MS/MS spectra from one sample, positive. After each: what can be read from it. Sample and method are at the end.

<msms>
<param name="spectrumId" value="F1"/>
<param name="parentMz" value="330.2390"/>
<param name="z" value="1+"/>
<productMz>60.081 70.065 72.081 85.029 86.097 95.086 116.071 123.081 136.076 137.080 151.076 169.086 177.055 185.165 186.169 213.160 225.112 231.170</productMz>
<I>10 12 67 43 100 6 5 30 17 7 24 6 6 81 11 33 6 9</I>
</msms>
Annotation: Ion C16H32N3O4+, likely [M+H]+ of C16H31N3O4; structure open. tR 140 s.
Assigned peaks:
231.170 = C11H23N2O3+ (C5H9NO lost)
213.160 = C11H21N2O2+ (C5H11NO2 lost)
185.165 = C10H21N2O+ (C6H11NO3 lost)
177.055 = C10H9O3+ (C6H23N3O lost)
169.086 = C9H13O3+ (C7H19N3O lost)
151.076 = C9H11O2+ (C7H21N3O2 lost)
136.076 = C8H10NO+ (C8H22N2O3 lost)
123.081 = C8H11O+
116.071 = C5H10NO2+
95.086 = C7H11+
86.097 = C5H12N+
85.029 = C4H5O2+
72.081 = C4H10N+
70.065 = C4H8N+
60.081 = C3H10N+
Chance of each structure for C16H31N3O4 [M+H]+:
Ile-Val-Val, CCC(C)C(N)C(=O)NC(C(=O)NC(C(=O)O)C(C)C)C(C)C (0.05)
Leu-Val-Val, CC(C)CC(N)C(=O)NC(C(=O)NC(C(=O)O)C(C)C)C(C)C (0.05)
none of these (0.90)

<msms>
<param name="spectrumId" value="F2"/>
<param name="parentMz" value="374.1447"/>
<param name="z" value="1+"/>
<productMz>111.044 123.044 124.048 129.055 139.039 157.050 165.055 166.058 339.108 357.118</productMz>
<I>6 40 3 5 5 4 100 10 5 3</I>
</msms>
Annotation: Ion C16H24NO9+, likely [M+NH4]+ of C16H20O9; structure open. tR 119 s.
Assigned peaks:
339.108 = C16H19O8+ (H2O + NH3 lost)
165.055 = C9H9O3+
139.039 = C7H7O3+
129.055 = C6H9O3+
123.044 = C7H7O2+
111.044 = C6H7O2+

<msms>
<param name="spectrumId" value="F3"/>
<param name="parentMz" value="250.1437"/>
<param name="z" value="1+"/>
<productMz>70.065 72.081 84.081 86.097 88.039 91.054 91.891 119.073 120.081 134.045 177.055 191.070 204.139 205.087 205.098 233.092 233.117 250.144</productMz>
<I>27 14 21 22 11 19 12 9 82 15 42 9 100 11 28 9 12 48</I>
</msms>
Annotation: Composition C14H20NO3+; not identified further. tR 132 s.
Assigned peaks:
250.144 = C14H20NO3+ (precursor)
233.117 = C14H17O3+ (NH3 lost)
205.087 = C12H13O3+ (C2H7N lost)
204.139 = C13H18NO+ (CH2O2 lost)
191.070 = C11H11O3+ (C3H9N lost)
177.055 = C10H9O3+ (C4H11N lost)
120.081 = C8H10N+ (C6H10O3 lost)
91.054 = C7H7+ (C7H13NO3 lost)
88.039 = C3H6NO2+ (C11H14O lost)
86.097 = C5H12N+ (C9H8O3 lost)
84.081 = C5H10N+ (C9H10O3 lost)
72.081 = C4H10N+ (C10H10O3 lost)
70.065 = C4H8N+ (C10H12O3 lost)

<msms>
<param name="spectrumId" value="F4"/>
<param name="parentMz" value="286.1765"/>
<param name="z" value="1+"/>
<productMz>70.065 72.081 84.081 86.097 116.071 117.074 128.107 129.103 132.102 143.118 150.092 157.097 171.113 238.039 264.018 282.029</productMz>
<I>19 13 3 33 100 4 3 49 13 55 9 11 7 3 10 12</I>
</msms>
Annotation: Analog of Leucylproline (CC(C)CC(N)C(=O)N1CCCC1C(=O)O); mass difference +57.0215, +C2H3NO. Formula C13H23N3O4, [M+H]+. The link is tentative. tR 115 s.
Assigned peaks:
150.092 = C9H12NO+ (C4H12N2O3 lost)
143.118 = C7H15N2O+ (C6H9NO3 lost)
132.102 = C6H14NO2+ (C7H10N2O2 lost)
129.103 = C6H13N2O+ (C7H11NO3 lost)
116.071 = C5H10NO2+ (C8H14N2O2 lost)
86.097 = C5H12N+
84.081 = C5H10N+
72.081 = C4H10N+
70.065 = C4H8N+

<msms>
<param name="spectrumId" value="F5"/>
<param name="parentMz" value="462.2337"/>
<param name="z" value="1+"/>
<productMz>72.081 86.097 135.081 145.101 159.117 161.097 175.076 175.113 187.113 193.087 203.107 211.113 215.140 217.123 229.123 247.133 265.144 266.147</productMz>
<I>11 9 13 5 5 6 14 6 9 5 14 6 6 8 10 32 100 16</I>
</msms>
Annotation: Composition C21H36NO10+; not identified further. tR 108 s.
Assigned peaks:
265.144 = C15H21O4+ (C6H15NO6 lost)
247.133 = C15H19O3+
229.123 = C15H17O2+
217.123 = C14H17O2+
211.113 = C15H15O+
203.107 = C13H15O2+
193.087 = C11H13O3+
187.113 = C13H15O+
175.113 = C12H15O+
175.076 = C11H11O2+
161.097 = C11H13O+
159.117 = C12H15+
145.101 = C11H13+
135.081 = C9H11O+

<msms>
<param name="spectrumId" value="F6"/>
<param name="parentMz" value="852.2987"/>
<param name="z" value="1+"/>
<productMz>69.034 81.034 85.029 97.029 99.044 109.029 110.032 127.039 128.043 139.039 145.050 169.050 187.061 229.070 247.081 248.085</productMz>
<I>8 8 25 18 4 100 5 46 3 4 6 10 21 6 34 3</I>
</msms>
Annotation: Ion C32H54NO25+, likely [M+NH4]+ of C32H50O25; structure open. tR 133 s.
Assigned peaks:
247.081 = C10H15O7+
229.070 = C10H13O6+
187.061 = C8H11O5+
169.050 = C8H9O4+
145.050 = C6H9O4+
139.039 = C7H7O3+
127.039 = C6H7O3+
109.029 = C6H5O2+
99.044 = C5H7O2+
97.029 = C5H5O2+
85.029 = C4H5O2+
81.034 = C5H5O+
69.034 = C4H5O+

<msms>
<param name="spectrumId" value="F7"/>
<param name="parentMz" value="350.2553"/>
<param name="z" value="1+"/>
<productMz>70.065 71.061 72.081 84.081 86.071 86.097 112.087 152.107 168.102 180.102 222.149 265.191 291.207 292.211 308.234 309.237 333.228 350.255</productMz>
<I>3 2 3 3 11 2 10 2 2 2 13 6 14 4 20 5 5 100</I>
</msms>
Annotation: Ion C18H32N5O2+, likely [M+H]+ of C18H31N5O2; structure open. tR 112 s.
Assigned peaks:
350.255 = C18H32N5O2+ (precursor)
333.228 = C18H29N4O2+ (NH3 lost)
308.234 = C17H30N3O2+ (CH2N2 lost)
291.207 = C17H27N2O2+ (CH5N3 lost)
265.191 = C15H25N2O2+ (C3H7N3 lost)
222.149 = C13H20NO2+ (C5H12N4 lost)
180.102 = C10H14NO2+ (C8H18N4 lost)
168.102 = C9H14NO2+ (C9H18N4 lost)
152.107 = C9H14NO+ (C9H18N4O lost)
112.087 = C5H10N3+
86.097 = C5H12N+
86.071 = C3H8N3+
84.081 = C5H10N+
72.081 = C4H10N+
71.061 = C3H7N2+
70.065 = C4H8N+
Chance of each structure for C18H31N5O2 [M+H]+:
N=C(N)N1CCN(CCCCN2C(=O)CC3(CCCC3)CC2=O)CC1 (in silico) (0.19)
none of these (0.81)

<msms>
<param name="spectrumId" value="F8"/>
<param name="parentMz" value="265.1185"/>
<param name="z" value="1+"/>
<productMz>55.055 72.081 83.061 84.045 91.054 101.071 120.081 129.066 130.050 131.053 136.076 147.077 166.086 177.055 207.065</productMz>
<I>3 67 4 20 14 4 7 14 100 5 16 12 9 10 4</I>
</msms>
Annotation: C13H16N2O4, [M+H]+: Phenylacetylglutamine or an isomer (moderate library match). NC(=O)CCC(NC(=O)Cc1ccccc1)C(=O)O. tR 118 s.
Assigned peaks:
147.077 = C5H11N2O3+ (C8H6O lost)
136.076 = C8H10NO+ (C5H7NO3 lost)
130.050 = C5H8NO3+ (C8H9NO lost)
129.066 = C5H9N2O2+ (C8H8O2 lost)
101.071 = C4H9N2O+ (C9H8O3 lost)
91.054 = C7H7+ (C6H10N2O4 lost)
84.045 = C4H6NO+ (C9H11NO3 lost)
83.061 = C4H7N2+ (C9H10O4 lost)

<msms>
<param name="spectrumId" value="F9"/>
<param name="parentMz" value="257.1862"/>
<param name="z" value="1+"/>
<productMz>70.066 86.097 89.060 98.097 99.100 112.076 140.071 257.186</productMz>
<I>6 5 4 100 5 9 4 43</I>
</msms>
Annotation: Ion C13H25N2O3+, likely [M+H]+ of C13H24N2O3; structure open. Likely class: Carboxylic acids and derivatives. tR 120 s.
Assigned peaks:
257.186 = C13H25N2O3+ (precursor)
140.071 = C7H10NO2+ (C6H15NO lost)
112.076 = C6H10NO+ (C7H15NO2 lost)
98.097 = C6H12N+ (C7H13NO3 lost)
86.097 = C5H12N+ (C8H13NO3 lost)
70.066 = C4H8N+ (C9H17NO3 lost)

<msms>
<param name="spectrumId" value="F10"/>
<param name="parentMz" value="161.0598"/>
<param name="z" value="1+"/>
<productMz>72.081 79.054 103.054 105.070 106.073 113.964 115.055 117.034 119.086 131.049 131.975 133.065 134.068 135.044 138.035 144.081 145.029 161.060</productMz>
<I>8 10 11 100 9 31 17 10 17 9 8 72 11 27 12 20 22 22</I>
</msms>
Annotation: Composition C10H9O2+; not identified further. tR 141 s.
Assigned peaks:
161.060 = C10H9O2+ (precursor)
145.029 = C9H5O2+ (CH4 lost)
135.044 = C8H7O2+ (C2H2 lost)
133.065 = C9H9O+ (CO lost)
131.049 = C9H7O+ (CH2O lost)
117.034 = C8H5O+ (C2H4O lost)
115.055 = C9H7+ (CH2O2 lost)
105.070 = C8H9+ (C2O2 lost)
103.054 = C8H7+ (C2H2O2 lost)
79.054 = C6H7+ (C4H2O2 lost)

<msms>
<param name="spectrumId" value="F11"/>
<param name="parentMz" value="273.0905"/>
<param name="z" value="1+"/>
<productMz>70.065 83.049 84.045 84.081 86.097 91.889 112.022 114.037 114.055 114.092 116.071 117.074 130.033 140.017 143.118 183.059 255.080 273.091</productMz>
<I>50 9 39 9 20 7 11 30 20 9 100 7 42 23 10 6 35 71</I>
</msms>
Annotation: Composition C11H17N2O4S+; not identified further. tR 113 s.
Assigned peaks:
273.091 = C11H17N2O4S+ (precursor)
255.080 = C11H15N2O3S+ (H2O lost)
183.059 = C8H11N2OS+ (C3H6O3 lost)
143.118 = C7H15N2O+ (C4H2O3S lost)
140.017 = C6H6NOS+ (C5H11NO3 lost)
130.033 = C5H8NOS+ (C6H9NO3 lost)
116.071 = C5H10NO2+ (C6H7NO2S lost)
114.092 = C6H12NO+ (C5H5NO3S lost)
114.055 = C5H8NO2+ (C6H9NO2S lost)
114.037 = C5H8NS+ (C6H9NO4 lost)
112.022 = C5H6NS+ (C6H11NO4 lost)
86.097 = C5H12N+ (C6H5NO4S lost)
84.081 = C5H10N+ (C6H7NO4S lost)
84.045 = C4H6NO+ (C7H11NO3S lost)
83.049 = C5H7O+ (C6H10N2O3S lost)
70.065 = C4H8N+

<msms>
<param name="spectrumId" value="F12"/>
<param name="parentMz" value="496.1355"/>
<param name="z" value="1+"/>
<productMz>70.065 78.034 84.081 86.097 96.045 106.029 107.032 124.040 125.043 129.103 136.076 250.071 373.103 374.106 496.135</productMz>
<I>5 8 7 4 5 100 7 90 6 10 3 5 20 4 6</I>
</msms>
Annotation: Ion C24H22N3O9+, likely [M+H]+ of C24H21N3O9; structure open. tR 138 s.
Assigned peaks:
496.135 = C24H22N3O9+ (precursor)
373.103 = C18H17N2O7+ (C6H5NO2 lost)
250.071 = C12H12NO5+
129.103 = C6H13N2O+
124.040 = C6H6NO2+
106.029 = C6H4NO+
96.045 = C5H6NO+
86.097 = C5H12N+
84.081 = C5H10N+
78.034 = C5H4N+
70.065 = C4H8N+
Chance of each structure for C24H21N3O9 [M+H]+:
O=C(OC1C(O)C(O)C(O)C(OC(=O)c2cccnc2)C1OC(=O)c1cccnc1)c1cccnc1 (0.17)
O=C(OC1C(O)C(O)C(OC(=O)c2cccnc2)C(OC(=O)c2cccnc2)C1O)c1cccnc1 (0.17)
O=C(OCC1OC(OC(=O)c2cccnc2)C(O)C(OC(=O)c2cccnc2)C1O)c1cccnc1 (0.16)
none of these (0.50)

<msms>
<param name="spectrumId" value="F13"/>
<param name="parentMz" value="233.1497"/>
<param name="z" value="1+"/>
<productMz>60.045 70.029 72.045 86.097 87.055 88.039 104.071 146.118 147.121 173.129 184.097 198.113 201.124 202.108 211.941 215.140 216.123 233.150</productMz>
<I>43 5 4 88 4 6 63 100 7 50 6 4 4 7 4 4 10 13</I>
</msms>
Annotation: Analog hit: Ser-Ile | CCC(C)C(NC(=O)C(N)CO)C(=O)O | [M+H]+ | delta +14.0157 | +CH2. So [M+H]+ of C10H20N2O4. The scaffold is a hypothesis. tR 107 s.
Assigned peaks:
233.150 = C10H21N2O4+ (precursor)
216.123 = C10H18NO4+ (NH3 lost)
215.140 = C10H19N2O3+ (H2O lost)
202.108 = C9H16NO4+ (CH5N lost)
201.124 = C9H17N2O3+ (CH4O lost)
173.129 = C8H17N2O2+ (C2H4O2 lost)
146.118 = C7H16NO2+ (C3H5NO2 lost)
88.039 = C3H6NO2+ (C7H15NO2 lost)
87.055 = C3H7N2O+ (C7H14O3 lost)
86.097 = C5H12N+ (C5H9NO4 lost)
60.045 = C2H6NO+ (C8H15NO3 lost)

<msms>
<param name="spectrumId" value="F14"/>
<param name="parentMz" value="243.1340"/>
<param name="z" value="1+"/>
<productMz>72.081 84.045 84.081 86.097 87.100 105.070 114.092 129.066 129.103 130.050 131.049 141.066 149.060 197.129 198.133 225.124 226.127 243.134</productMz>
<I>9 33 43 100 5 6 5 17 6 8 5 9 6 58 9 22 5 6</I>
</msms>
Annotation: Ion C11H19N2O4+, likely [M+H]+ of C11H18N2O4; structure open. tR 116 s.
Assigned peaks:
243.134 = C11H19N2O4+ (precursor)
225.124 = C11H17N2O3+ (H2O lost)
197.129 = C10H17N2O2+ (CH2O2 lost)
149.060 = C9H9O2+ (C2H10N2O2 lost)
141.066 = C6H9N2O2+ (C5H10O2 lost)
131.049 = C9H7O+ (C2H12N2O3 lost)
130.050 = C5H8NO3+ (C6H11NO lost)
129.103 = C6H13N2O+ (C5H6O3 lost)
129.066 = C5H9N2O2+ (C6H10O2 lost)
114.092 = C6H12NO+ (C5H7NO3 lost)
105.070 = C8H9+ (C3H10N2O4 lost)
86.097 = C5H12N+ (C6H7NO4 lost)
84.081 = C5H10N+ (C6H9NO4 lost)
84.045 = C4H6NO+ (C7H13NO3 lost)
72.081 = C4H10N+ (C7H9NO4 lost)
Chance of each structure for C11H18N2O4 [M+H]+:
CC(C)CC1NC(=O)C(CCC(=O)O)NC1=O (0.18)
none of these (0.82)

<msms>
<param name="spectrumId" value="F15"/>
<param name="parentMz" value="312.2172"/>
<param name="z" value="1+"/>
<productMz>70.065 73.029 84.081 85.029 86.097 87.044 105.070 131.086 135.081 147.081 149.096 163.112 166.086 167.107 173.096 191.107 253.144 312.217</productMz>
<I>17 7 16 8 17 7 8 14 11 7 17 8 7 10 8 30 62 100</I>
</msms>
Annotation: Ion C17H30NO4+, likely [M]+ of C17H30NO4; structure open. tR 132 s.
Assigned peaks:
312.217 = C17H30NO4+ (precursor)
253.144 = C14H21O4+ (C3H9N lost)
167.107 = C10H15O2+ (C7H15NO2 lost)
166.086 = C9H12NO2+ (C8H18O2 lost)
163.112 = C11H15O+ (C6H15NO3 lost)
149.096 = C10H13O+ (C7H17NO3 lost)
147.081 = C10H11O+ (C7H19NO3 lost)
135.081 = C9H11O+ (C8H19NO3 lost)
131.086 = C10H11+ (C7H19NO4 lost)
105.070 = C8H9+
87.044 = C4H7O2+
86.097 = C5H12N+
85.029 = C4H5O2+
84.081 = C5H10N+
73.029 = C3H5O2+
70.065 = C4H8N+
Chance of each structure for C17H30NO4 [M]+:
C[N+](C)(C)CCOC(=O)CC1CCC(=O)C1CC=CCCO (in silico) (0.11)
none of these (0.89)

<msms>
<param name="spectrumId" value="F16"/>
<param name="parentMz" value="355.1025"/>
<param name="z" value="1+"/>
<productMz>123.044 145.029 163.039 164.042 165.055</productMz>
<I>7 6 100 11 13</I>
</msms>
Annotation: Composition C16H19O9+; not identified further. tR 106 s.
Assigned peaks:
165.055 = C9H9O3+ (C7H10O6 lost)
163.039 = C9H7O3+ (C7H12O6 lost)
145.029 = C9H5O2+
123.044 = C7H7O2+

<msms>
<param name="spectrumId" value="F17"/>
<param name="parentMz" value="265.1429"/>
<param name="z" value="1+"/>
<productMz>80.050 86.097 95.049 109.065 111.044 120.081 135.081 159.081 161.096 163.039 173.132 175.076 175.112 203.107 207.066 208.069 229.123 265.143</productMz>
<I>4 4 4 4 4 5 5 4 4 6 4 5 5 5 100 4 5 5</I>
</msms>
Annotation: Ion C15H21O4+, likely [M+H]+ of C15H20O4; structure open. tR 107 s.
Assigned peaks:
265.143 = C15H21O4+ (precursor)
229.123 = C15H17O2+ (2 H2O lost)
207.066 = C11H11O4+ (C4H10 lost)
203.107 = C13H15O2+ (C2H6O2 lost)
175.112 = C12H15O+ (C3H6O3 lost)
175.076 = C11H11O2+ (C4H10O2 lost)
163.039 = C9H7O3+ (C6H14O lost)
159.081 = C11H11O+ (C4H10O3 lost)
135.081 = C9H11O+ (C6H10O3 lost)
111.044 = C6H7O2+ (C9H14O2 lost)
109.065 = C7H9O+ (C8H12O3 lost)

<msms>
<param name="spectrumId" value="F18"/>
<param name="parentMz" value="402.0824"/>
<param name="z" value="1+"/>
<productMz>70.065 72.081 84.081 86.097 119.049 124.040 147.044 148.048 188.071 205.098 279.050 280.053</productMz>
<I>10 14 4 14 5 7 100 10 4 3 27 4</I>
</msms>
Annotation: Ion C19H16NO9+, likely [M+H]+ of C19H15NO9; structure open. Likely class: Carboxylic acids and derivatives. tR 131 s.
Assigned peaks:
279.050 = C13H11O7+ (C6H5NO2 lost)
188.071 = C11H10NO2+
147.044 = C9H7O2+
124.040 = C6H6NO2+
119.049 = C8H7O+
70.065 = C4H8N+
Chance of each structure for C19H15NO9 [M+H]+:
O=C(C=Cc1ccc(O)cc1)OC(C(=O)O)C(OC(=O)c1cccnc1)C(=O)O (in silico) (0.21)
none of these (0.79)

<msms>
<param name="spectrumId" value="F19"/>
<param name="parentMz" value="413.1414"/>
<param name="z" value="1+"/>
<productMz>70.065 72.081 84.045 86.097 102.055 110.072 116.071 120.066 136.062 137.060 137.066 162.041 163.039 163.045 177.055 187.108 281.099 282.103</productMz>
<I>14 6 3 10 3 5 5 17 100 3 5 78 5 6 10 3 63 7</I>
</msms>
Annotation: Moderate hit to N6-Threonylcarbamoyladenosine, CC(O)C(NC(=O)Nc1ncnc2c1ncn2C1OC(CO)C(O)C1O)C(=O)O; C15H20N6O8 as [M+H]+. The formula is firmer than the structure. tR 126 s.
Assigned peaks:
281.099 = C10H13N6O4+ (C5H8O4 lost)
163.039 = C9H7O3+
162.041 = C6H4N5O+
137.060 = C8H9O2+
136.062 = C5H6N5+
120.066 = C4H10NO3+
102.055 = C4H8NO2+

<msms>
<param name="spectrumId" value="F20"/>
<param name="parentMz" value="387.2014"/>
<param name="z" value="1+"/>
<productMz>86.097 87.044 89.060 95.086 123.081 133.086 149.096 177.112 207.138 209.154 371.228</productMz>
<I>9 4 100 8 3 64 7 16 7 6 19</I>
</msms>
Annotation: Ion C19H31O8+, likely [M+H]+ of C19H30O8; structure open. tR 142 s.
Assigned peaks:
209.154 = C13H21O2+ (C6H10O6 lost)
207.138 = C13H19O2+ (C6H12O6 lost)
177.112 = C8H17O4+
149.096 = C10H13O+
133.086 = C6H13O3+
95.086 = C7H11+
89.060 = C4H9O2+
87.044 = C4H7O2+
Chance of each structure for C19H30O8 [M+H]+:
CC(=O)CCC1=C(C)C(=O)C(OC2OC(CO)C(O)C(O)C2O)CC1(C)C (0.06)
Citroside A, CC(=O)C=C=C1C(C)(C)CC(O)CC1(C)OC1OC(CO)C(O)C(O)C1O (0.05)
CC(=O)C=C(O)C1=C(C)CC(OC2OC(CO)C(O)C(O)C2O)CC1(C)C (0.04)
none of these (0.85)

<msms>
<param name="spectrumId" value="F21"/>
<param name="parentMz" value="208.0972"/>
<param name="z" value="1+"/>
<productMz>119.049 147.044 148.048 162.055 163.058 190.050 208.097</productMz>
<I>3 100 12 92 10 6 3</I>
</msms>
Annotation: Ion C11H14NO3+, likely [M+H]+ of C11H13NO3; structure open. tR 125 s.
Assigned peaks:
208.097 = C11H14NO3+ (precursor)
162.055 = C9H8NO2+ (C2H6O lost)
147.044 = C9H7O2+ (C2H7NO lost)
Chance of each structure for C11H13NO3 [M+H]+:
NCCOC(=O)C=Cc1ccc(O)cc1 (0.28)
N-(2-hydroxyethyl)-3-(4-hydroxyphenyl)prop-2-enamide, O=C(C=Cc1ccc(O)cc1)NCCO (0.21)
none of these (0.51)

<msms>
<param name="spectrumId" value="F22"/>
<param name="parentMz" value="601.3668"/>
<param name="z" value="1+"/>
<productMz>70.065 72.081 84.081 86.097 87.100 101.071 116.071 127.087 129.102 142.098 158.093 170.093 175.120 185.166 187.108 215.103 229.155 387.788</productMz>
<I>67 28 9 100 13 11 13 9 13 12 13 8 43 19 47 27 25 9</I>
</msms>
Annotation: Ion C26H49N8O8+, likely [M+H]+ of C26H48N8O8; structure open. tR 123 s.
Assigned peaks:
229.155 = C11H21N2O3+
215.103 = C9H15N2O4+
187.108 = C8H15N2O3+
185.166 = C10H21N2O+
175.120 = C6H15N4O2+
170.093 = C7H12N3O2+
158.093 = C6H12N3O2+
142.098 = C6H12N3O+
129.102 = C6H13N2O+
127.087 = C6H11N2O+
116.071 = C5H10NO2+
101.071 = C4H9N2O+
86.097 = C5H12N+
84.081 = C5H10N+
72.081 = C4H10N+
70.065 = C4H8N+
Chance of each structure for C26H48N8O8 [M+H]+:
CC(C)CC(NC(=O)C(NC(=O)C(N)CC(=O)O)C(C)C)C(=O)NC(C(=O)NC(CCCNC(=N)N)C(=O)O)C(C)C (in silico) (0.12)
none of these (0.88)

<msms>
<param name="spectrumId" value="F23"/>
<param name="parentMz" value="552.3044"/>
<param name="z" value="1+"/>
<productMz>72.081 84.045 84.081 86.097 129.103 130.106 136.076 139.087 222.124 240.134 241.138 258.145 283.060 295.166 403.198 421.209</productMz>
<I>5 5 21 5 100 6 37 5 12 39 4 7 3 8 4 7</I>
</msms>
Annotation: Ion C26H42N5O8+, likely [M+H]+ of C26H41N5O8; structure open. tR 120 s.
Assigned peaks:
421.209 = C20H29N4O6+ (C6H13NO2 lost)
403.198 = C20H27N4O5+ (C6H15NO3 lost)
295.166 = C15H23N2O4+
258.145 = C11H20N3O4+
240.134 = C11H18N3O3+
222.124 = C11H16N3O2+
139.087 = C7H11N2O+
136.076 = C8H10NO+
129.103 = C6H13N2O+
86.097 = C5H12N+
84.081 = C5H10N+
84.045 = C4H6NO+
72.081 = C4H10N+
Chance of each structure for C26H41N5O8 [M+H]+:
CCC(C)C(NC(=O)C(Cc1ccc(O)cc1)NC(=O)C(CCCCN)NC(=O)C(N)CCC(=O)O)C(=O)O (in silico) (0.06)
CC(C)CC(NC(=O)C(Cc1ccc(O)cc1)NC(=O)C(CCCCN)NC(=O)C(N)CCC(=O)O)C(=O)O (in silico) (0.05)
none of these (0.89)

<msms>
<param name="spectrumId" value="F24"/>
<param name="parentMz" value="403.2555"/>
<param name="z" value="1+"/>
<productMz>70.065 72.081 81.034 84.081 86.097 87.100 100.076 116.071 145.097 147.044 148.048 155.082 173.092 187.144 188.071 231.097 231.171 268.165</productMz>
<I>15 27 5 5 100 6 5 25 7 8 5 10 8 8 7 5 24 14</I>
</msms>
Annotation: Ion C18H35N4O6+, likely [M+H]+ of C18H34N4O6; structure open. tR 136 s.
Assigned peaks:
268.165 = C13H22N3O3+ (C5H13NO3 lost)
231.171 = C11H23N2O3+ (C7H12N2O3 lost)
231.097 = C9H15N2O5+ (C9H20N2O lost)
188.071 = C11H10NO2+
187.144 = C9H19N2O2+
173.092 = C7H13N2O3+
155.082 = C7H11N2O2+
147.044 = C9H7O2+
145.097 = C6H13N2O2+
116.071 = C5H10NO2+
100.076 = C5H10NO+
86.097 = C5H12N+
84.081 = C5H10N+
81.034 = C5H5O+
72.081 = C4H10N+
70.065 = C4H8N+

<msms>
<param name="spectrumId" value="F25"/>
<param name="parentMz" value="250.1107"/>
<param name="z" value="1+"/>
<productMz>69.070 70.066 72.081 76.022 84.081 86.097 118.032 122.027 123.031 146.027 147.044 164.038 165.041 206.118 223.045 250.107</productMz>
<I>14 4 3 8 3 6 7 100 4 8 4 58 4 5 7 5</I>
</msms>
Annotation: Ion C10H20NO4S+, likely [M+H]+ of C10H19NO4S; structure open. tR 110 s.
Assigned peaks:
164.038 = C5H10NO3S+ (C5H10O lost)
146.027 = C5H8NO2S+ (C5H12O2 lost)
122.027 = C3H8NO2S+ (C7H12O2 lost)
118.032 = C4H8NOS+ (C6H12O3 lost)
86.097 = C5H12N+ (C5H8O4S lost)
76.022 = C2H6NS+ (C8H14O4 lost)
70.066 = C4H8N+ (C6H12O4S lost)
69.070 = C5H9+ (C5H11NO4S lost)
Chance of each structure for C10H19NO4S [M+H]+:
N-acetylfelinine*, CC(=O)NC(CSC(C)(C)CCO)C(=O)O (0.17)
CC(=O)NC(CSCCC(C)(C)O)C(=O)O (0.04)
none of these (0.79)

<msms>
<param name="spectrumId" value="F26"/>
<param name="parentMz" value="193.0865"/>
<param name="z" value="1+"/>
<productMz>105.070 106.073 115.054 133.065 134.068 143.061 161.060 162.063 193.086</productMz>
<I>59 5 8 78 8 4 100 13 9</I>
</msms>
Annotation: Composition C11H13O3+; not identified further. Likely class: Phenols. tR 139 s.
Assigned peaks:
193.086 = C11H13O3+ (precursor)
161.060 = C10H9O2+ (CH4O lost)
133.065 = C9H9O+ (C2H4O2 lost)
115.054 = C9H7+ (C2H6O3 lost)
105.070 = C8H9+ (C3H4O3 lost)

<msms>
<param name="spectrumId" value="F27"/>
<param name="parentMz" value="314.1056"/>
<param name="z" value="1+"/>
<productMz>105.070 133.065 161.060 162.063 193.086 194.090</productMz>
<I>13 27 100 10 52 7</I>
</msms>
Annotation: Composition C14H20NO5S+; not identified further. tR 140 s.
Assigned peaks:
193.086 = C11H13O3+ (C3H7NO2S lost)
161.060 = C10H9O2+ (C4H11NO3S lost)
133.065 = C9H9O+ (C5H11NO4S lost)
105.070 = C8H9+

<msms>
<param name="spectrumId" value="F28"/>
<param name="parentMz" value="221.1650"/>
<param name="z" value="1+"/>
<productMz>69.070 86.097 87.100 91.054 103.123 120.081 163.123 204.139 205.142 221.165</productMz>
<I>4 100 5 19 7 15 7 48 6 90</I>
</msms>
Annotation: Ion C13H21N2O+, likely [M+H]+ of C13H20N2O; structure open. tR 110 s.
Assigned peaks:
221.165 = C13H21N2O+ (precursor)
204.139 = C13H18NO+ (NH3 lost)
163.123 = C10H15N2+ (C3H6O lost)
120.081 = C8H10N+ (C5H11NO lost)
103.123 = C5H15N2+ (C8H6O lost)
91.054 = C7H7+ (C6H14N2O lost)
86.097 = C5H12N+ (C8H9NO lost)
Chance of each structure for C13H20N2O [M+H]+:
N-(5-aminopentyl)-2-phenylacetamide, NCCCCCNC(=O)Cc1ccccc1 (in silico) (0.23)
none of these (0.77)

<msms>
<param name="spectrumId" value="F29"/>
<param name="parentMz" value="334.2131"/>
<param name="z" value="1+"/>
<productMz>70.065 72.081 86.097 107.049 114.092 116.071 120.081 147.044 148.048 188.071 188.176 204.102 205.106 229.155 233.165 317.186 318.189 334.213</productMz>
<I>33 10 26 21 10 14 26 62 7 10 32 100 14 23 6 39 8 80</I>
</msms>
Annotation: Ion C18H28N3O3+, likely [M+H]+ of C18H27N3O3; structure open. tR 135 s.
Assigned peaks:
334.213 = C18H28N3O3+ (precursor)
317.186 = C18H25N2O3+ (NH3 lost)
233.165 = C14H21N2O+ (C4H7NO2 lost)
229.155 = C11H21N2O3+ (C7H7N lost)
204.102 = C12H14NO2+ (C6H14N2O lost)
188.176 = C9H22N3O+ (C9H6O2 lost)
188.071 = C11H10NO2+ (C7H18N2O lost)
147.044 = C9H7O2+ (C9H21N3O lost)
120.081 = C8H10N+
116.071 = C5H10NO2+
114.092 = C6H12NO+
107.049 = C7H7O+
86.097 = C5H12N+
72.081 = C4H10N+
70.065 = C4H8N+
Chance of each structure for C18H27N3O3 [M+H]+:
CC(=O)NCCCCNCCCNC(=O)C=Cc1ccc(O)cc1 (in silico) (0.12)
CC(=O)NCCCNCCCCNC(=O)C=Cc1ccc(O)cc1 (in silico) (0.08)
none of these (0.80)

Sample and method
Organism: Homo sapiens
Mass spectrometer: Q Exactive
Preparation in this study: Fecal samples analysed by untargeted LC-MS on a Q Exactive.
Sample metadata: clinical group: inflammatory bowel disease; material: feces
Project: IBD Stool Samples Metabolomics
